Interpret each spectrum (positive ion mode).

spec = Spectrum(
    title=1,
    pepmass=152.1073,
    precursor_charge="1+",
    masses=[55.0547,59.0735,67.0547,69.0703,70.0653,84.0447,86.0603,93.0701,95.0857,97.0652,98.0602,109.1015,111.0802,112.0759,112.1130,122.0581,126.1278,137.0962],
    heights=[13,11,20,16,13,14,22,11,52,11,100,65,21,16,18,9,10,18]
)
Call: The ion is C9H14NO+. tR 211 s.
Peak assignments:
- 112.0759 C6H10NO+ loss of C3H4
- 111.0802 C7H11O+ loss of C2H3N
- 109.1015 C8H13+ loss of HNCO
- 98.0602 C5H8NO+ loss of C4H6
- 97.0652 C6H9O+ loss of C3H5N
- 95.0857 C7H11+ loss of C2H3NO
- 93.0701 C7H9+ loss of C2H5NO
- 86.0603 C4H8NO+ loss of C5H6
- 84.0447 C4H6NO+ loss of C5H8
- 70.0653 C4H8N+ loss of C5H6O
- 69.0703 C5H9+ loss of C4H5NO
- 67.0547 C5H7+ loss of C4H7NO
- 55.0547 C4H7+ loss of C5H7NO

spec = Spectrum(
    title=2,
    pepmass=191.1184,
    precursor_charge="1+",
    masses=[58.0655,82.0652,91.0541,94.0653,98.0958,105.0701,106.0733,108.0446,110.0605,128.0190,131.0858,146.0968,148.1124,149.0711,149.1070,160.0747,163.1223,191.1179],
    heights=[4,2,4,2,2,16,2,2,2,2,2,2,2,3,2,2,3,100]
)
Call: The ion is C11H15N2O+. tR 213 s.
Peak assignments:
- 191.1179 C11H15N2O+ precursor
- 149.1070 C9H13N2+ loss of C2H2O
- 149.0711 C8H9N2O+ loss of C3H6
- 148.1124 C10H14N+ loss of HNCO
- 146.0968 C10H12N+ loss of CH3NO
- 131.0858 C10H11+ loss of CH4N2O
- 110.0605 C6H8NO+ loss of C5H7N
- 108.0446 C6H6NO+ loss of C5H9N
- 105.0701 C8H9+ loss of C3H6N2O
- 98.0958 C6H12N+ loss of C5H3NO
- 94.0653 C6H8N+ loss of C5H7NO
- 91.0541 C7H7+
- 82.0652 C5H8N+
- 58.0655 C3H8N+

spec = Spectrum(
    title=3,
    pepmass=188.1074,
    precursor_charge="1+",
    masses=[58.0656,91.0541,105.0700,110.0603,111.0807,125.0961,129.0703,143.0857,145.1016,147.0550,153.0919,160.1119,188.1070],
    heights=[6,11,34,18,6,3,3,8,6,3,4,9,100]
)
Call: The ion is C12H14NO+. tR 213 s.
Peak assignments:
- 188.1070 C12H14NO+ precursor
- 160.1119 C11H14N+ loss of CO
- 145.1016 C11H13+ loss of HNCO
- 143.0857 C11H11+ loss of CH3NO
- 129.0703 C10H9+ loss of C2H5NO
- 111.0807 C7H11O+ loss of C5H3N
- 110.0603 C6H8NO+ loss of C6H6
- 105.0700 C8H9+ loss of C4H5NO
- 91.0541 C7H7+ loss of C5H7NO
- 58.0656 C3H8N+

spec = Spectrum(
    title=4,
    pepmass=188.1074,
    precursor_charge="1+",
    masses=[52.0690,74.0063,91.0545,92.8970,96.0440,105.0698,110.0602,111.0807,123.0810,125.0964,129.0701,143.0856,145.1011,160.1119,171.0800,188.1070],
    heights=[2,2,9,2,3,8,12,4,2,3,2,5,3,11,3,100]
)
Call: The ion is C12H14NO+. tR 213 s.
Peak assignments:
- 188.1070 C12H14NO+ precursor
- 171.0800 C12H11O+ loss of NH3
- 160.1119 C11H14N+ loss of CO
- 145.1011 C11H13+ loss of HNCO
- 143.0856 C11H11+ loss of CH3NO
- 129.0701 C10H9+ loss of C2H5NO
- 123.0810 C8H11O+ loss of C4H3N
- 111.0807 C7H11O+ loss of C5H3N
- 110.0602 C6H8NO+ loss of C6H6
- 105.0698 C8H9+ loss of C4H5NO
- 96.0440 C5H6NO+ loss of C7H8
- 91.0545 C7H7+ loss of C5H7NO

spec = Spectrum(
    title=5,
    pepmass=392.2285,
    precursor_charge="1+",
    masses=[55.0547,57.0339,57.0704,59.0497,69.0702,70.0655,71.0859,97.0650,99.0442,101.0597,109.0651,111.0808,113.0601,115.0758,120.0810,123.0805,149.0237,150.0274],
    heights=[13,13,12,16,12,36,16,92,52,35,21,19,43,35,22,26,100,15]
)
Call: The ion is C18H34NO8+. tR 214 s.
Peak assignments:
- 149.0237 C8H5O3+
- 123.0805 C8H11O+
- 115.0758 C6H11O2+
- 113.0601 C6H9O2+
- 111.0808 C7H11O+
- 109.0651 C7H9O+
- 101.0597 C5H9O2+
- 99.0442 C5H7O2+
- 97.0650 C6H9O+
- 71.0859 C5H11+
- 69.0702 C5H9+
- 59.0497 C3H7O+
- 57.0704 C4H9+
- 57.0339 C3H5O+
- 55.0547 C4H7+

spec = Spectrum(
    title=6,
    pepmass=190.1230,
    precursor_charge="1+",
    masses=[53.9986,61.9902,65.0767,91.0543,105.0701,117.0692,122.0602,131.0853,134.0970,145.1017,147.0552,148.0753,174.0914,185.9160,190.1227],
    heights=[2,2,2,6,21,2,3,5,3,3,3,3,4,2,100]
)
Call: The ion is C12H16NO+. tR 215 s.
Peak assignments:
- 190.1227 C12H16NO+ precursor
- 174.0914 C11H12NO+ loss of CH4
- 148.0753 C9H10NO+ loss of C3H6
- 145.1017 C11H13+ loss of CH3NO
- 134.0970 C9H12N+ loss of C3H4O
- 131.0853 C10H11+ loss of C2H5NO
- 122.0602 C7H8NO+ loss of C5H8
- 117.0692 C9H9+ loss of C3H7NO
- 105.0701 C8H9+ loss of C4H7NO
- 91.0543 C7H7+ loss of C5H9NO

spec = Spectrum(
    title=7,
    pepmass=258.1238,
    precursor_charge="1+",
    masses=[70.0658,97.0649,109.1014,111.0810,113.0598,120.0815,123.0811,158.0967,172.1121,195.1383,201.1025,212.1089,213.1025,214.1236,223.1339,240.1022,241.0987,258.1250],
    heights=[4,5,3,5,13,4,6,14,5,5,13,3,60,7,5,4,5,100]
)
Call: C14H16N3O2+; most likely C14H15N3O2 as [M+H]+. No structure assigned. tR 215 s.
Peak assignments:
- 258.1250 C14H16N3O2+ precursor
- 241.0987 C14H13N2O2+ loss of NH3
- 213.1025 C13H13N2O+ loss of CH3NO
- 201.1025 C12H13N2O+ loss of C2H3NO
- 172.1121 C12H14N+ loss of C2H2N2O2
- 158.0967 C11H12N+
- 123.0811 C8H11O+
- 120.0815 C8H10N+
- 113.0598 C6H9O2+
- 111.0810 C7H11O+
- 109.1014 C8H13+
- 97.0649 C6H9O+
- 70.0658 C4H8N+

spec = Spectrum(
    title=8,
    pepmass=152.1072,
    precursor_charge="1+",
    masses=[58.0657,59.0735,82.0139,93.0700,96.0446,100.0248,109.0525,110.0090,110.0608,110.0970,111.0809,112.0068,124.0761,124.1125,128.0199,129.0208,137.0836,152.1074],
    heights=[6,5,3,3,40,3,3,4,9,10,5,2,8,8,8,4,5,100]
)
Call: The ion is C9H14NO+. tR 217 s.
Peak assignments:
- 152.1074 C9H14NO+ precursor
- 137.0836 C8H11NO+•
- 124.1125 C8H14N+ loss of CO
- 124.0761 C7H10NO+ loss of C2H4
- 111.0809 C7H11O+ loss of C2H3N
- 110.0970 C7H12N+ loss of C2H2O
- 110.0608 C6H8NO+ loss of C3H6
- 96.0446 C5H6NO+ loss of C4H8
- 93.0700 C7H9+ loss of C2H5NO
- 58.0657 C3H8N+ loss of C6H6O

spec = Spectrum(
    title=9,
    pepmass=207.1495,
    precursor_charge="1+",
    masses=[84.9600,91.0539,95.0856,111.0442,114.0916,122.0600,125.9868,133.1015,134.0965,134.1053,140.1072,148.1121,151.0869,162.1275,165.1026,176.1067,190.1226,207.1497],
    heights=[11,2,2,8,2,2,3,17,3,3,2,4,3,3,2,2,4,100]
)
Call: The ion is C12H19N2O+. tR 218 s.
Peak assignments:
- 207.1497 C12H19N2O+ precursor
- 190.1226 C12H16NO+ loss of NH3
- 176.1067 C11H14NO+ loss of CH5N
- 165.1026 C9H13N2O+ loss of C3H6
- 162.1275 C11H16N+ loss of CH3NO
- 151.0869 C8H11N2O+ loss of C4H8
- 148.1121 C10H14N+ loss of C2H5NO
- 140.1072 C8H14NO+ loss of C4H5N
- 134.0965 C9H12N+ loss of C3H7NO
- 133.1015 C10H13+ loss of C2H6N2O
- 122.0600 C7H8NO+ loss of C5H11N
- 114.0916 C6H12NO+ loss of C6H7N
- 95.0856 C7H11+
- 91.0539 C7H7+

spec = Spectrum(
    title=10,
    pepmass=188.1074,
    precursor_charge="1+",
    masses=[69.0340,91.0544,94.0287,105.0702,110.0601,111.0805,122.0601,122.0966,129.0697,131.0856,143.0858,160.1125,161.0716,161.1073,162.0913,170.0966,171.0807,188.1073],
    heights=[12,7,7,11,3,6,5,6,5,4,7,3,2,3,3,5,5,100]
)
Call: The ion is C12H14NO+. tR 218 s.
Peak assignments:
- 188.1073 C12H14NO+ precursor
- 171.0807 C12H11O+ loss of NH3
- 170.0966 C12H12N+ loss of H2O
- 162.0913 C10H12NO+ loss of C2H2
- 160.1125 C11H14N+ loss of CO
- 143.0858 C11H11+ loss of CH3NO
- 131.0856 C10H11+ loss of C2H3NO
- 129.0697 C10H9+ loss of C2H5NO
- 122.0966 C8H12N+ loss of C4H2O
- 122.0601 C7H8NO+ loss of C5H6
- 111.0805 C7H11O+ loss of C5H3N
- 110.0601 C6H8NO+ loss of C6H6
- 105.0702 C8H9+ loss of C4H5NO
- 94.0287 C5H4NO+ loss of C7H10
- 91.0544 C7H7+ loss of C5H7NO
- 69.0340 C4H5O+

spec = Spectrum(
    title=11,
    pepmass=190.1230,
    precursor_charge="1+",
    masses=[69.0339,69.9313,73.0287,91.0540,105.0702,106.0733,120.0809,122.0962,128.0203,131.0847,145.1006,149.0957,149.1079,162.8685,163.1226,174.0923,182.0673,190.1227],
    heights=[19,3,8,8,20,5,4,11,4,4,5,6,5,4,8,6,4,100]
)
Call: The ion is C12H16NO+. tR 218 s.
Peak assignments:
- 190.1227 C12H16NO+ precursor
- 174.0923 C11H12NO+ loss of CH4
- 149.0957 C10H13O+ loss of C2H3N
- 145.1006 C11H13+ loss of CH3NO
- 122.0962 C8H12N+ loss of C4H4O
- 120.0809 C8H10N+ loss of C4H6O
- 105.0702 C8H9+ loss of C4H7NO
- 91.0540 C7H7+ loss of C5H9NO
- 69.0339 C4H5O+

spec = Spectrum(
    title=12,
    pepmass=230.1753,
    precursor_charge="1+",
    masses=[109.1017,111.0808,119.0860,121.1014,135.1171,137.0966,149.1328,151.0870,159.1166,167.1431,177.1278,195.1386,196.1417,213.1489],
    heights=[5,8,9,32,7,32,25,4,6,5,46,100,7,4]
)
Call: C12H24NO3+; most likely C12H20O3 as [M+NH4]+. No structure assigned. Class: Lactones. tR 222 s.
Peak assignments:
- 213.1489 C12H21O3+ loss of NH3
- 195.1386 C12H19O2+ loss of H2O + NH3
- 177.1278 C12H17O+ loss of 2 H2O + NH3
- 167.1431 C11H19O+ loss of CH5NO2
- 159.1166 C12H15+ loss of H9NO3
- 149.1328 C11H17+ loss of CH7NO3
- 137.0966 C9H13O+ loss of C3H11NO2
- 135.1171 C10H15+ loss of C2H9NO3
- 121.1014 C9H13+
- 119.0860 C9H11+
- 111.0808 C7H11O+
- 109.1017 C8H13+

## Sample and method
Source: Homo sapiens
Instrument: Q Exactive
Method: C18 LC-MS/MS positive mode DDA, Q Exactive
Treatment: hydrogen peroxide bleaching
Material: tooth crown (enamel and dentin)
Project: phase 3 300 human teeth samples
Accession: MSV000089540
